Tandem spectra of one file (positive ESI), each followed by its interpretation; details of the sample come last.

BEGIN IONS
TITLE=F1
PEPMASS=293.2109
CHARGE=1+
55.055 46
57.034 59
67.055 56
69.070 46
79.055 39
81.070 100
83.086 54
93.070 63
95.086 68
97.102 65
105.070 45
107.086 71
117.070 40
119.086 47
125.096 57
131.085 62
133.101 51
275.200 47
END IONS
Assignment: Lipid FA 18:3;O2 (C18H30O4, [M+H-H2O]+), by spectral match. Observed at 3.7 min.
Assigned peaks: 55.055: C4H7+; 57.034: C3H5O+; 67.055: C5H7+; 69.070: C5H9+; 79.055: C6H7+; 81.070: C6H9+; 83.086: C6H11+; 93.070: C7H9+; 95.086: C7H11+; 97.102: C7H13+; 105.070: C8H9+; 107.086: C8H11+; 117.070: C9H9+; 119.086: C9H11+; 125.096: C8H13O+; 131.085: C10H11+; 133.101: C10H13+; 275.200: C18H27O2+

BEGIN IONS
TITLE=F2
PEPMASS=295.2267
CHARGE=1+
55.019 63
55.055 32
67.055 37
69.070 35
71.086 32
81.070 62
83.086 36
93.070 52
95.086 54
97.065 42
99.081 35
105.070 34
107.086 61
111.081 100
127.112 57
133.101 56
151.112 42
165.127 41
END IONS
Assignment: Formula C18H30O3 ([M+H]+), rings plus double bonds: 4. No structure assigned. Observed at 3.8 min.
Assigned peaks: 55.019: C3H3O+; 55.055: C4H7+; 67.055: C5H7+; 69.070: C5H9+; 71.086: C5H11+; 81.070: C6H9+; 83.086: C6H11+; 93.070: C7H9+; 95.086: C7H11+; 97.065: C6H9O+; 99.081: C6H11O+; 105.070: C8H9+; 107.086: C8H11+; 111.081: C7H11O+; 127.112: C8H15O+; 133.101: C10H13+; 151.112: C10H15O+; 165.127: C11H17O+

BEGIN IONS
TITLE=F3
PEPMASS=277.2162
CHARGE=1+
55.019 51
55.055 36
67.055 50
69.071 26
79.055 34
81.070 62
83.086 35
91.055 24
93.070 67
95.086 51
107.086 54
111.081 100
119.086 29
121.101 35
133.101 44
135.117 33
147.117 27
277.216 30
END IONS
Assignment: Lipid FA 18:4 (C18H28O2, [M+H]+), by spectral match. Double-bond position and branching are not determined. Observed at 3.8 min.
Assigned peaks: 55.019: C3H3O+; 55.055: C4H7+; 67.055: C5H7+; 69.071: C5H9+; 79.055: C6H7+; 81.070: C6H9+; 83.086: C6H11+; 91.055: C7H7+; 93.070: C7H9+; 95.086: C7H11+; 107.086: C8H11+; 111.081: C7H11O+; 119.086: C9H11+; 133.101: C10H13+; 135.117: C10H15+; 147.117: C11H15+; 277.216: C18H29O2+ precursor

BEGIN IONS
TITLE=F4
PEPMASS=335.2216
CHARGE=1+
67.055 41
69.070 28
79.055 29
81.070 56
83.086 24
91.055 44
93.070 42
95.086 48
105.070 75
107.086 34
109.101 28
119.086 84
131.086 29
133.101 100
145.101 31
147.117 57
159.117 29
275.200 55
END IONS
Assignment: Formula C20H30O4, ion [M+H]+. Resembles 7-hydroxy-1,4a-dimethyl-9-oxo-7-propan-2-yl-2,3,4,4b,5,6,10,10a-octahydrophenanthrene-1-carboxylic acid (CC(C)C1(O)C=C2C(=O)CC3C(C)(C(=O)O)CCCC3(C)C2CC1) but not peak for peak; possibly an isomer. Observed at 3.9 min.
Assigned peaks: 67.055: C5H7+; 69.070: C5H9+; 79.055: C6H7+; 81.070: C6H9+; 91.055: C7H7+; 93.070: C7H9+; 95.086: C7H11+; 105.070: C8H9+; 107.086: C8H11+; 109.101: C8H13+; 119.086: C9H11+; 131.086: C10H11+; 133.101: C10H13+; 145.101: C11H13+; 147.117: C11H15+; 159.117: C12H15+

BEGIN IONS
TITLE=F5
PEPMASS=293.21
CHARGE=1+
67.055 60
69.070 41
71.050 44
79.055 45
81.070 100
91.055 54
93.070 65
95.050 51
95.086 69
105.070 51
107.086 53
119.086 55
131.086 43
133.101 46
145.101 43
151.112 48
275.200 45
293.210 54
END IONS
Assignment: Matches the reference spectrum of FA 18:3;O2: C18H30O4, ion [M+H-H2O]+. The places of the oxygens and of any double bond are not determined. Observed at 4.0 min.
Assigned peaks: 67.055: C5H7+; 69.070: C5H9+; 71.050: C4H7O+; 79.055: C6H7+; 81.070: C6H9+; 91.055: C7H7+; 93.070: C7H9+; 95.050: C6H7O+; 95.086: C7H11+; 105.070: C8H9+; 107.086: C8H11+; 119.086: C9H11+; 131.086: C10H11+; 133.101: C10H13+; 145.101: C11H13+; 151.112: C10H15O+; 275.200: C18H27O2+; 293.210: C18H29O3+ precursor

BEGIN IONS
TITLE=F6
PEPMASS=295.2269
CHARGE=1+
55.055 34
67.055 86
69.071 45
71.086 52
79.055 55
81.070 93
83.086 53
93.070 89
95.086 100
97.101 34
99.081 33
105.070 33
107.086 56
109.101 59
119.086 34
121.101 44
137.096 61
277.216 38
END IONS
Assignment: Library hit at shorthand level: FA 18:3;O | C18H30O3 | [M+H]+. Observed at 4.1 min.
Assigned peaks: 55.055: C4H7+; 67.055: C5H7+; 69.071: C5H9+; 71.086: C5H11+; 79.055: C6H7+; 81.070: C6H9+; 83.086: C6H11+; 93.070: C7H9+; 95.086: C7H11+; 97.101: C7H13+; 99.081: C6H11O+; 105.070: C8H9+; 107.086: C8H11+; 109.101: C8H13+; 119.086: C9H11+; 137.096: C9H13O+; 277.216: C18H29O2+

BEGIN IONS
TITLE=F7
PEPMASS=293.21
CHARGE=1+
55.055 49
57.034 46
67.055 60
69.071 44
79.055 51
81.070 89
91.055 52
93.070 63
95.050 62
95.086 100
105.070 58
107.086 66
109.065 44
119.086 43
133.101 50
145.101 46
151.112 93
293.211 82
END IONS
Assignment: Lipid FA 18:3;O2 (C18H30O4, [M+H-H2O]+), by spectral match. The places of the oxygens and of any double bond are not determined. Observed at 4.1 min.
Assigned peaks: 55.055: C4H7+; 57.034: C3H5O+; 67.055: C5H7+; 69.071: C5H9+; 79.055: C6H7+; 81.070: C6H9+; 91.055: C7H7+; 93.070: C7H9+; 95.050: C6H7O+; 95.086: C7H11+; 105.070: C8H9+; 107.086: C8H11+; 109.065: C7H9O+; 119.086: C9H11+; 133.101: C10H13+; 145.101: C11H13+; 151.112: C10H15O+; 293.211: C18H29O3+ precursor

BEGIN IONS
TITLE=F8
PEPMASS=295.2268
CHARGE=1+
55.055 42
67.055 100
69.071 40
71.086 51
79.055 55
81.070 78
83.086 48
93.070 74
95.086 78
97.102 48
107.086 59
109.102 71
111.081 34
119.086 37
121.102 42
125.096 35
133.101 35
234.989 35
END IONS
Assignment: [M+H]+ of FA 18:3;O, C18H30O3; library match, given at the level the spectrum supports. Observed at 4.1 min.
Assigned peaks: 55.055: C4H7+; 67.055: C5H7+; 69.071: C5H9+; 71.086: C5H11+; 79.055: C6H7+; 81.070: C6H9+; 83.086: C6H11+; 93.070: C7H9+; 95.086: C7H11+; 97.102: C7H13+; 107.086: C8H11+; 109.102: C8H13+; 119.086: C9H11+; 125.096: C8H13O+; 133.101: C10H13+

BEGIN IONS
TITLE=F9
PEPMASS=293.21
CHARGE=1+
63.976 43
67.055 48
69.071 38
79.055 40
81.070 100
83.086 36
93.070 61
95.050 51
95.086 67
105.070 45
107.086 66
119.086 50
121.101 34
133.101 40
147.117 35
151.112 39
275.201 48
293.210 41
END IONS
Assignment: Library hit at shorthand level: FA 18:3;O2 | C18H30O4 | [M+H-H2O]+. Only the carbons, unsaturation and extra oxygens of the chain are known. Observed at 4.1 min.
Assigned peaks: 67.055: C5H7+; 69.071: C5H9+; 79.055: C6H7+; 81.070: C6H9+; 83.086: C6H11+; 93.070: C7H9+; 95.050: C6H7O+; 95.086: C7H11+; 105.070: C8H9+; 107.086: C8H11+; 119.086: C9H11+; 133.101: C10H13+; 147.117: C11H15+; 151.112: C10H15O+; 275.201: C18H27O2+; 293.210: C18H29O3+ precursor

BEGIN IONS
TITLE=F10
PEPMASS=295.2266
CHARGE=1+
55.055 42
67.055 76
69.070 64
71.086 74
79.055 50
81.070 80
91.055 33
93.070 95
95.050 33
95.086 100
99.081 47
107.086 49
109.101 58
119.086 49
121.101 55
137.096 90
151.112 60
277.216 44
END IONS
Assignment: Lipid FA 18:3;O (C18H30O3, [M+H]+), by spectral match. Only the carbons, unsaturation and extra oxygens of the chain are known. Observed at 4.2 min.
Assigned peaks: 55.055: C4H7+; 67.055: C5H7+; 69.070: C5H9+; 71.086: C5H11+; 79.055: C6H7+; 81.070: C6H9+; 91.055: C7H7+; 93.070: C7H9+; 95.050: C6H7O+; 95.086: C7H11+; 99.081: C6H11O+; 107.086: C8H11+; 109.101: C8H13+; 119.086: C9H11+; 137.096: C9H13O+; 151.112: C10H15O+; 277.216: C18H29O2+

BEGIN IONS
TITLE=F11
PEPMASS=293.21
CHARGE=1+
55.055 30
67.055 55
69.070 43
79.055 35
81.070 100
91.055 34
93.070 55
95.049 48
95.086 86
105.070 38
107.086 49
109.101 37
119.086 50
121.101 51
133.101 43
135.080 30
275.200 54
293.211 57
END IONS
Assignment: FA 18:3;O2, C18H30O4, [M+H-H2O]+ (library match). The places of the oxygens and of any double bond are not determined. Observed at 4.2 min.
Assigned peaks: 55.055: C4H7+; 67.055: C5H7+; 69.070: C5H9+; 79.055: C6H7+; 81.070: C6H9+; 91.055: C7H7+; 93.070: C7H9+; 95.049: C6H7O+; 95.086: C7H11+; 105.070: C8H9+; 107.086: C8H11+; 109.101: C8H13+; 119.086: C9H11+; 133.101: C10H13+; 135.080: C9H11O+; 275.200: C18H27O2+; 293.211: C18H29O3+ precursor

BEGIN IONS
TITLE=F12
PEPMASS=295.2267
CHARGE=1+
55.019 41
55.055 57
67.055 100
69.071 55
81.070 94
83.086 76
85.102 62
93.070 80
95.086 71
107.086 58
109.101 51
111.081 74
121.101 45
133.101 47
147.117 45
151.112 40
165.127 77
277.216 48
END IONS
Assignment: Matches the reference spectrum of FA 18:3;O: C18H30O3, ion [M+H]+. Only the carbons, unsaturation and extra oxygens of the chain are known. Observed at 4.2 min.
Assigned peaks: 55.055: C4H7+; 67.055: C5H7+; 69.071: C5H9+; 81.070: C6H9+; 83.086: C6H11+; 85.102: C6H13+; 93.070: C7H9+; 95.086: C7H11+; 107.086: C8H11+; 109.101: C8H13+; 133.101: C10H13+; 147.117: C11H15+; 151.112: C10H15O+; 165.127: C11H17O+; 277.216: C18H29O2+

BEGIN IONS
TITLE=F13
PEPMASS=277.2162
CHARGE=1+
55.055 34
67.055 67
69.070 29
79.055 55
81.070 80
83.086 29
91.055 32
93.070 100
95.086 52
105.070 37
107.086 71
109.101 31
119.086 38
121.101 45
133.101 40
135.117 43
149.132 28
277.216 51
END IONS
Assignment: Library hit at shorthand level: FA 18:4 | C18H28O2 | [M+H]+. The chain is known only by its carbons and double bonds. May be an in-source fragment of F10. Observed at 4.2 min.
Assigned peaks: 55.055: C4H7+; 67.055: C5H7+; 69.070: C5H9+; 79.055: C6H7+; 81.070: C6H9+; 83.086: C6H11+; 91.055: C7H7+; 93.070: C7H9+; 95.086: C7H11+; 105.070: C8H9+; 107.086: C8H11+; 109.101: C8H13+; 119.086: C9H11+; 133.101: C10H13+; 135.117: C10H15+; 149.132: C11H17+; 277.216: C18H29O2+ precursor

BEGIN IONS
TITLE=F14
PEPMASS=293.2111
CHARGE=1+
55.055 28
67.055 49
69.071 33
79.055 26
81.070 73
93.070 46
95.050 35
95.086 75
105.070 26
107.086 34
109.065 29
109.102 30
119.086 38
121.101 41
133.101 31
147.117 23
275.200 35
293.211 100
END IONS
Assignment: Lipid FA 18:3;O2 (C18H30O4, [M+H-H2O]+), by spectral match. Observed at 4.3 min.
Assigned peaks: 55.055: C4H7+; 67.055: C5H7+; 69.071: C5H9+; 79.055: C6H7+; 81.070: C6H9+; 93.070: C7H9+; 95.050: C6H7O+; 95.086: C7H11+; 105.070: C8H9+; 107.086: C8H11+; 109.065: C7H9O+; 109.102: C8H13+; 119.086: C9H11+; 133.101: C10H13+; 147.117: C11H15+; 275.200: C18H27O2+; 293.211: C18H29O3+ precursor

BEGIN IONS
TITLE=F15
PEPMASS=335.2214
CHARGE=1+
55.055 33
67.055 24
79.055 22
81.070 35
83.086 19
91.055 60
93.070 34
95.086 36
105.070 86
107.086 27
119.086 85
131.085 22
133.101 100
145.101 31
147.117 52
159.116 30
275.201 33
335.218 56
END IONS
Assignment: Level 3: C20H30O4 | [M+H]+ | 7-hydroxy-1,4a-dimethyl-9-oxo-7-propan-2-yl-2,3,4,4b,5,6,10,10a-octahydrophenanthrene-1-carboxylic acid or isomer | CC(C)C1(O)C=C2C(=O)CC3C(C)(C(=O)O)CCCC3(C)C2CC1. Observed at 4.3 min.
Assigned peaks: 55.055: C4H7+; 67.055: C5H7+; 79.055: C6H7+; 81.070: C6H9+; 91.055: C7H7+; 93.070: C7H9+; 95.086: C7H11+; 105.070: C8H9+; 107.086: C8H11+; 119.086: C9H11+; 131.085: C10H11+; 133.101: C10H13+; 145.101: C11H13+; 147.117: C11H15+; 159.116: C12H15+

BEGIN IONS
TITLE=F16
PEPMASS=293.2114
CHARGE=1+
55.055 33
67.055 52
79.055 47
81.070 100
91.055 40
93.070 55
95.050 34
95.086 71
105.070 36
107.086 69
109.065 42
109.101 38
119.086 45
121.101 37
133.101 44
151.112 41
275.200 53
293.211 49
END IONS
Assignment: [M+H-H2O]+ of FA 18:3;O2, C18H30O4; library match, given at the level the spectrum supports. The places of the oxygens and of any double bond are not determined. Observed at 4.3 min.
Assigned peaks: 55.055: C4H7+; 67.055: C5H7+; 79.055: C6H7+; 81.070: C6H9+; 91.055: C7H7+; 93.070: C7H9+; 95.050: C6H7O+; 95.086: C7H11+; 105.070: C8H9+; 107.086: C8H11+; 109.065: C7H9O+; 109.101: C8H13+; 119.086: C9H11+; 133.101: C10H13+; 151.112: C10H15O+; 275.200: C18H27O2+; 293.211: C18H29O3+ precursor

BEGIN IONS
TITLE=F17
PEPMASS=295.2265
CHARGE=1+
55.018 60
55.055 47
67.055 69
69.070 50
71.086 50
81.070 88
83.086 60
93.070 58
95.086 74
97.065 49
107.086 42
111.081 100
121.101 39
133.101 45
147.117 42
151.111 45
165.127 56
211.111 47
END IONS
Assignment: Level 4: C18H30O3 | [M+H]+. Observed at 4.4 min.
Assigned peaks: 55.018: C3H3O+; 55.055: C4H7+; 67.055: C5H7+; 69.070: C5H9+; 71.086: C5H11+; 81.070: C6H9+; 83.086: C6H11+; 93.070: C7H9+; 95.086: C7H11+; 97.065: C6H9O+; 107.086: C8H11+; 111.081: C7H11O+; 133.101: C10H13+; 147.117: C11H15+; 151.111: C10H15O+; 165.127: C11H17O+

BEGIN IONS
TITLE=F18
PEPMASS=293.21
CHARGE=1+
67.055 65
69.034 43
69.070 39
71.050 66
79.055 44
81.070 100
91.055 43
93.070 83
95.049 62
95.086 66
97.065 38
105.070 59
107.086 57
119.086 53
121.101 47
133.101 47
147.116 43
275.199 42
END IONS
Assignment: C18H30O4, seen as [M+H-H2O]+: FA 18:3;O2. The places of the oxygens and of any double bond are not determined. Observed at 4.4 min.
Assigned peaks: 67.055: C5H7+; 69.034: C4H5O+; 69.070: C5H9+; 71.050: C4H7O+; 79.055: C6H7+; 81.070: C6H9+; 91.055: C7H7+; 93.070: C7H9+; 95.049: C6H7O+; 95.086: C7H11+; 97.065: C6H9O+; 105.070: C8H9+; 107.086: C8H11+; 119.086: C9H11+; 133.101: C10H13+; 147.116: C11H15+

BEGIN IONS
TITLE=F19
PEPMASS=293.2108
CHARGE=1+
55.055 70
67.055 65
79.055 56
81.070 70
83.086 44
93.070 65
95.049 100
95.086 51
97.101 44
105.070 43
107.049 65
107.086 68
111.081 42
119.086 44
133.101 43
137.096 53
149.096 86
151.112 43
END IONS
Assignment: Lipid FA 18:3;O2 (C18H30O4, [M+H-H2O]+), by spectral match. Observed at 4.4 min.
Assigned peaks: 55.055: C4H7+; 67.055: C5H7+; 79.055: C6H7+; 81.070: C6H9+; 83.086: C6H11+; 93.070: C7H9+; 95.049: C6H7O+; 95.086: C7H11+; 97.101: C7H13+; 105.070: C8H9+; 107.049: C7H7O+; 107.086: C8H11+; 119.086: C9H11+; 133.101: C10H13+; 137.096: C9H13O+; 149.096: C10H13O+; 151.112: C10H15O+

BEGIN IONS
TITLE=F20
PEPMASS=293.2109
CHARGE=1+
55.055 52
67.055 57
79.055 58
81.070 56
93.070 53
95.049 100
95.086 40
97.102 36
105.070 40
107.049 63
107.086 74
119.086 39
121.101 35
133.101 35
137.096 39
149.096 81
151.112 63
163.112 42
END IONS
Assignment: C18H30O4, seen as [M+H-H2O]+: FA 18:3;O2. The places of the oxygens and of any double bond are not determined. Observed at 4.4 min.
Assigned peaks: 55.055: C4H7+; 67.055: C5H7+; 79.055: C6H7+; 81.070: C6H9+; 93.070: C7H9+; 95.049: C6H7O+; 95.086: C7H11+; 97.102: C7H13+; 105.070: C8H9+; 107.049: C7H7O+; 107.086: C8H11+; 119.086: C9H11+; 133.101: C10H13+; 137.096: C9H13O+; 149.096: C10H13O+; 163.112: C11H15O+

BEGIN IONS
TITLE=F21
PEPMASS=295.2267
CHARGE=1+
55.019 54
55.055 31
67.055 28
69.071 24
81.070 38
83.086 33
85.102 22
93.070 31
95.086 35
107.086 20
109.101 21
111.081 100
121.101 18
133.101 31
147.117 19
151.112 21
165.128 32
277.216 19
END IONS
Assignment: Level 4: C18H30O3 | [M+H]+. Observed at 4.5 min.
Assigned peaks: 55.019: C3H3O+; 55.055: C4H7+; 67.055: C5H7+; 69.071: C5H9+; 81.070: C6H9+; 83.086: C6H11+; 85.102: C6H13+; 93.070: C7H9+; 95.086: C7H11+; 107.086: C8H11+; 109.101: C8H13+; 111.081: C7H11O+; 133.101: C10H13+; 147.117: C11H15+; 151.112: C10H15O+; 165.128: C11H17O+; 277.216: C18H29O2+

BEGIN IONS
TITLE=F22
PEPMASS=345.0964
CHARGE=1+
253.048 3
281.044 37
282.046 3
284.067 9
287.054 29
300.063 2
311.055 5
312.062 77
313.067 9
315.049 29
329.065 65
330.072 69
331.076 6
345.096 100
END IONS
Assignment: C18H16O7, seen as [M+H]+. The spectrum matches santin, COc1ccc(-c2oc3cc(O)c(OC)c(O)c3c(=O)c2OC)cc1 (MSI level 2). Observed at 4.5 min.
Assigned peaks: 281.044: C16H9O5+; 284.067: C16H12O5+•; 287.054: C15H11O6+; 311.055: C17H11O6+; 312.062: C17H12O6+•; 315.049: C16H11O7+; 329.065: C17H13O7+; 330.072: C17H14O7+•; 345.096: C18H17O7+ precursor

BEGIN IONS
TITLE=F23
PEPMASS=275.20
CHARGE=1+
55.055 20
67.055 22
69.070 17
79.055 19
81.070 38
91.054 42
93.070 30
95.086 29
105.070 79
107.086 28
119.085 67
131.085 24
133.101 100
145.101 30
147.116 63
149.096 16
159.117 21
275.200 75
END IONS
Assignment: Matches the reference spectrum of FA 18:4;O: C18H28O3, ion [M+H-H2O]+. Only the carbons, unsaturation and extra oxygens of the chain are known. Observed at 4.6 min.
Assigned peaks: 55.055: C4H7+; 67.055: C5H7+; 69.070: C5H9+; 79.055: C6H7+; 81.070: C6H9+; 91.054: C7H7+; 93.070: C7H9+; 95.086: C7H11+; 105.070: C8H9+; 107.086: C8H11+; 119.085: C9H11+; 131.085: C10H11+; 133.101: C10H13+; 145.101: C11H13+; 147.116: C11H15+; 149.096: C10H13O+; 159.117: C12H15+; 275.200: C18H27O2+ precursor

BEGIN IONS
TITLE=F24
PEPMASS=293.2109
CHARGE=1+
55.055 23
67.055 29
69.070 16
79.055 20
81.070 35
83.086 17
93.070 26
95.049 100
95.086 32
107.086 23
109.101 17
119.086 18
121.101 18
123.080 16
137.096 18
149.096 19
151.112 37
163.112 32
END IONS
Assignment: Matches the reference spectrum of FA 18:3;O2: C18H30O4, ion [M+H-H2O]+. Observed at 4.6 min.
Assigned peaks: 55.055: C4H7+; 67.055: C5H7+; 69.070: C5H9+; 79.055: C6H7+; 81.070: C6H9+; 83.086: C6H11+; 93.070: C7H9+; 95.049: C6H7O+; 95.086: C7H11+; 107.086: C8H11+; 109.101: C8H13+; 119.086: C9H11+; 123.080: C8H11O+; 137.096: C9H13O+; 149.096: C10H13O+; 163.112: C11H15O+

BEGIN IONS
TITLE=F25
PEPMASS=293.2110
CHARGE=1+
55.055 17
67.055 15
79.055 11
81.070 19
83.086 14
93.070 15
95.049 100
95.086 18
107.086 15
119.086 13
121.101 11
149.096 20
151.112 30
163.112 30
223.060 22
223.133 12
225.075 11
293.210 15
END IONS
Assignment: Lipid FA 18:3;O2 (C18H30O4, [M+H-H2O]+), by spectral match. Only the carbons, unsaturation and extra oxygens of the chain are known. Observed at 4.6 min.
Assigned peaks: 55.055: C4H7+; 67.055: C5H7+; 79.055: C6H7+; 81.070: C6H9+; 83.086: C6H11+; 93.070: C7H9+; 95.049: C6H7O+; 95.086: C7H11+; 107.086: C8H11+; 119.086: C9H11+; 149.096: C10H13O+; 163.112: C11H15O+; 223.133: C13H19O3+; 293.210: C18H29O3+ precursor

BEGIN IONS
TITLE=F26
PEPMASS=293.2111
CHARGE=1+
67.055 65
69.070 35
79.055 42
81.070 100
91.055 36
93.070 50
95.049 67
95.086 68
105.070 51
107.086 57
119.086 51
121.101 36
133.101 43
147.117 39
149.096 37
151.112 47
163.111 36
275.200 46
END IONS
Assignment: FA 18:3;O2, C18H30O4, [M+H-H2O]+ (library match). Observed at 4.7 min.
Assigned peaks: 67.055: C5H7+; 69.070: C5H9+; 79.055: C6H7+; 81.070: C6H9+; 91.055: C7H7+; 93.070: C7H9+; 95.049: C6H7O+; 95.086: C7H11+; 105.070: C8H9+; 107.086: C8H11+; 119.086: C9H11+; 133.101: C10H13+; 147.117: C11H15+; 149.096: C10H13O+; 151.112: C10H15O+; 163.111: C11H15O+; 275.200: C18H27O2+

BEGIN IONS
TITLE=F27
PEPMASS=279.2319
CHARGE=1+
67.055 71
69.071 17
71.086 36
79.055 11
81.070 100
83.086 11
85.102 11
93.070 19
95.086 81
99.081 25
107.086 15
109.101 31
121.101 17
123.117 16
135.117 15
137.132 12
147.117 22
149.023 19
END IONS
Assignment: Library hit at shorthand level: FA 18:2;O | C18H32O3 | [M+H-H2O]+. Only the carbons, unsaturation and extra oxygens of the chain are known. Observed at 4.7 min.
Assigned peaks: 67.055: C5H7+; 69.071: C5H9+; 71.086: C5H11+; 79.055: C6H7+; 81.070: C6H9+; 83.086: C6H11+; 85.102: C6H13+; 93.070: C7H9+; 95.086: C7H11+; 99.081: C6H11O+; 107.086: C8H11+; 109.101: C8H13+; 123.117: C9H15+; 135.117: C10H15+; 137.132: C10H17+; 147.117: C11H15+

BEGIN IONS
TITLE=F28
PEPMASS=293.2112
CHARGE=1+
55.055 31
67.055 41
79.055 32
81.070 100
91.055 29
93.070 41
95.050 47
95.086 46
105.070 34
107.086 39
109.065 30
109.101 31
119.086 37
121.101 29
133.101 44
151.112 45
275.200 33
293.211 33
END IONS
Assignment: FA 18:3;O2, C18H30O4, [M+H-H2O]+ (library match). Only the carbons, unsaturation and extra oxygens of the chain are known. Observed at 4.7 min.
Assigned peaks: 55.055: C4H7+; 67.055: C5H7+; 79.055: C6H7+; 81.070: C6H9+; 91.055: C7H7+; 93.070: C7H9+; 95.050: C6H7O+; 95.086: C7H11+; 105.070: C8H9+; 107.086: C8H11+; 109.065: C7H9O+; 109.101: C8H13+; 119.086: C9H11+; 133.101: C10H13+; 151.112: C10H15O+; 275.200: C18H27O2+; 293.211: C18H29O3+ precursor

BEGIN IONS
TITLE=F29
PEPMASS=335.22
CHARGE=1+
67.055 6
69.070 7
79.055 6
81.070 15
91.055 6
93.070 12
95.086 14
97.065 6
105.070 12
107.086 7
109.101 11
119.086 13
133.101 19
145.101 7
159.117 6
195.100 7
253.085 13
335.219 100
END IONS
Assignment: Level 3: C20H30O4 | [M+H]+ | 7-hydroxy-1,4a-dimethyl-9-oxo-7-propan-2-yl-2,3,4,4b,5,6,10,10a-octahydrophenanthrene-1-carboxylic acid or isomer | CC(C)C1(O)C=C2C(=O)CC3C(C)(C(=O)O)CCCC3(C)C2CC1 The spectrum does not separate it from 14-deoxyandrographolide (C=C1CCC2C(C)(CO)C(O)CCC2(C)C1CCC1=CCOC1=O). Observed at 4.7 min.
Assigned peaks: 67.055: C5H7+; 69.070: C5H9+; 79.055: C6H7+; 81.070: C6H9+; 91.055: C7H7+; 93.070: C7H9+; 95.086: C7H11+; 97.065: C6H9O+; 105.070: C8H9+; 107.086: C8H11+; 109.101: C8H13+; 119.086: C9H11+; 133.101: C10H13+; 145.101: C11H13+; 159.117: C12H15+; 335.219: C20H31O4+ precursor

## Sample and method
Organism: Euphorbiaceae
Instrument: Q-Exactive Plus
Preparation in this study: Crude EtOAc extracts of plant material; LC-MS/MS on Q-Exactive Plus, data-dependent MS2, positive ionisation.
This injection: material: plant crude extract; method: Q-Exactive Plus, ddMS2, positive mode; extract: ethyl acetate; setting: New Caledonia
Study: New Caledonian Euphorbiaceae part2
